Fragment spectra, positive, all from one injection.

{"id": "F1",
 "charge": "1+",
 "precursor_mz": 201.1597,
 "ions": [[57.0340,2,"C3H5O+"],[69.0702,2,"C5H9+"],[72.0447,5,"C3H6NO+"],[86.0603,3,"C4H8NO+"],[86.0966,71,"C5H12N+"],[99.0441,6],[128.1070,61,"C7H14NO+ (C3H7NO lost)"],[142.1228,27,"C8H16NO+ (C2H5NO lost)"],[144.0810,2],[145.1337,100,"C7H17N2O+ (C3H4O lost)"],[146.1372,3],[159.1494,27,"C8H19N2O+ (C2H2O lost)"],[183.1017,3],[183.1495,3,"C10H19N2O+ (H2O lost)"],[201.1598,30,"C10H21N2O2+ (precursor)"]]}
Annotation: C10H20N2O2, [M+H]+, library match (level 2). SMILES CCC(=O)NCCCCCNC(C)=O No standard was run, so an isomer is possible. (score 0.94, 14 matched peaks). Eluted at 81 s.

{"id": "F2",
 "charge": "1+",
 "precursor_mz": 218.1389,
 "ions": [[93.0700,2],[95.0856,3],[99.0442,29,"C5H7O2+"],[119.0856,2],[123.0805,7],[125.0598,4],[127.0754,7,"C7H11O2+ (C3H9NO2 lost)"],[137.0962,6,"C9H13O+ (CH7NO3 lost)"],[141.0911,5,"C8H13O2+ (C2H7NO2 lost)"],[147.0807,3],[155.1068,12,"C9H15O2+ (CH5NO2 lost)"],[165.0912,24,"C10H13O2+ (2 H2O + NH3 lost)"],[183.1018,100,"C10H15O3+ (H2O + NH3 lost)"],[184.1052,5]]}
Annotation: Likely formula C10H16O4 ([M+NH4]+, ion C10H20NO4+). (p = 0.99). Eluted at 84 s.
Possible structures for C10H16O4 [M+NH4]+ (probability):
- 6,9-dioxo-decanoic acid, CC(=O)CCC(=O)CCCCC(=O)O: 0.18
- other: 0.82

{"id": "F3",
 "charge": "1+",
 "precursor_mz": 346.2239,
 "ions": [[62.0607,5,"C2H8NO+"],[70.0654,2],[72.0810,4],[81.0702,6,"C6H9+"],[84.0810,2],[86.0967,11,"C5H12N+"],[102.0915,100,"C5H12NO+"],[123.1170,22,"C9H15+"],[128.1066,2],[136.0759,7,"C8H10NO+"],[145.0495,3],[199.1816,2],[346.2231,55,"C17H32NO6+ (precursor)"]]}
Annotation: Likely formula C17H31NO6 ([M+H]+, ion C17H32NO6+). (p = 0.97). Eluted at 76 s.
Possible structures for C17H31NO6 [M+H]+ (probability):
- CC1(C)CC(OC(=O)CCC(=O)OCCO)CC(C)(C)N1CCO (in silico): 0.16
- CC1(C)CC(OCCOC(=O)CCC(=O)O)CC(C)(C)N1CCO (in silico): 0.05
- other: 0.79

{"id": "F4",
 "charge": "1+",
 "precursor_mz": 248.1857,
 "ions": [[85.0650,60,"C5H9O+"],[105.0699,14,"C8H9+"],[107.0856,22,"C8H11+"],[109.0649,20,"C7H9O+"],[111.0804,18,"C7H11O+"],[121.0650,14,"C8H9O+"],[121.1015,21],[125.0960,23],[135.0804,13,"C9H11O+"],[139.1117,11,"C9H15O+"],[141.0546,15],[149.0965,23,"C10H13O+ (C2H13NO3 lost)"],[153.0913,26,"C9H13O2+ (C3H13NO2 lost)"],[167.1069,100,"C10H15O2+ (C2H11NO2 lost)"],[185.1175,27,"C10H17O3+ (C2H9NO lost)"],[195.1019,49],[202.1630,17],[213.1124,21]]}
Annotation: Likely formula C12H22O4 ([M+NH4]+, ion C12H26NO4+). (p = 0.93). Eluted at 76 s.

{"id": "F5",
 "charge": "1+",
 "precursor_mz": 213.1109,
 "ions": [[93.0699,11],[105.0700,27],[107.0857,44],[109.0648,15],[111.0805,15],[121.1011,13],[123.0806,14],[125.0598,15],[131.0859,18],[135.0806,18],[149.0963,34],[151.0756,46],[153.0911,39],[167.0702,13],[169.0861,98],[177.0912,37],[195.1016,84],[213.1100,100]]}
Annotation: No confident match or formula. Eluted at 76 s.

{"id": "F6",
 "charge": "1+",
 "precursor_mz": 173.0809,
 "ions": [[67.0546,7,"C5H7+"],[81.0701,46,"C6H9+ (C2H4O4 lost)"],[85.0650,7,"C5H9O+ (C3H4O3 lost)"],[93.0701,10,"C7H9+ (CH4O4 lost)"],[95.0493,8,"C6H7O+ (C2H6O3 lost)"],[95.0856,11,"C7H11+ (CH2O4 lost)"],[97.0649,26,"C6H9O+ (C2H4O3 lost)"],[99.0442,14,"C5H7O2+ (C3H6O2 lost)"],[109.0649,77,"C7H9O+ (CH2O2 + H2O lost)"],[111.0442,28,"C6H7O2+ (C2H6O2 lost)"],[122.0193,19],[127.0754,30,"C7H11O2+ (CH2O2 lost)"],[130.0463,9],[137.0598,100,"C8H9O2+ (2 H2O lost)"],[150.0144,34],[155.0705,20,"C8H11O3+ (H2O lost)"],[155.1068,18],[173.0810,11,"C8H13O4+ (precursor)"]]}
Annotation: Composition C8H13O4+; not identified further. (p = 0.99). Eluted at 80 s.

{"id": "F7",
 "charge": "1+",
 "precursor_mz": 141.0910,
 "ions": [[55.0184,11,"C3H3O+ (C5H10O lost)"],[55.0548,6,"C4H7+ (C4H6O2 lost)"],[56.9653,10],[57.0340,8,"C3H5O+ (C5H8O lost)"],[67.0546,12,"C5H7+ (C3H6O2 lost)"],[71.0495,5,"C4H7O+ (C4H6O lost)"],[79.0545,8,"C6H7+ (C2H6O2 lost)"],[81.0701,100,"C6H9+ (C2H4O2 lost)"],[85.0286,48,"C4H5O2+ (C4H8 lost)"],[95.0493,7,"C6H7O+ (C2H6O lost)"],[95.0856,74,"C7H11+ (CH2O2 lost)"],[97.0649,91,"C6H9O+ (C2H4O lost)"],[99.0805,8,"C6H11O+ (C2H2O lost)"],[113.9638,12],[123.0805,42],[130.0463,9],[131.9743,6],[141.0910,27,"C8H13O2+ (precursor)"]]}
Annotation: Composition C8H13O2+; not identified further. (p = 1.00). Eluted at 85 s.

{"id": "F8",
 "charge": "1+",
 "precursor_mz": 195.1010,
 "ions": [[72.0811,8],[89.0599,8],[93.0699,12,"C7H9+"],[105.0700,100,"C8H9+ (C3H6O3 lost)"],[107.0856,43,"C8H11+ (C3H4O3 lost)"],[109.0648,7,"C7H9O+ (C4H6O2 lost)"],[109.9589,9],[121.1012,18],[129.0698,7,"C10H9+ (CH6O3 lost)"],[131.0856,25,"C10H11+ (CH2O2 + H2O lost)"],[135.0440,24,"C8H7O2+ (C3H8O lost)"],[135.0804,28,"C9H11O+ (C2H4O2 lost)"],[146.0965,21],[149.0962,49,"C10H13O+ (CH2O2 lost)"],[153.0911,11,"C9H13O2+ (C2H2O lost)"],[177.0910,37,"C11H13O2+ (H2O lost)"],[178.1227,48],[195.1010,86,"C11H15O3+ (precursor)"]]}
Annotation: Likely formula C11H14O3 ([M+H]+, ion C11H15O3+). (p = 0.90). Eluted at 82 s.

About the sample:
Species: Homo sapiens
Instrument: Q Exactive
Material: vagina
Method: C18 positive ESI, Q Exactive
Clinical group: healthy
Extract: ethanol-water (9:1)
Data set: Amerindians UrbanizationGradient
Repository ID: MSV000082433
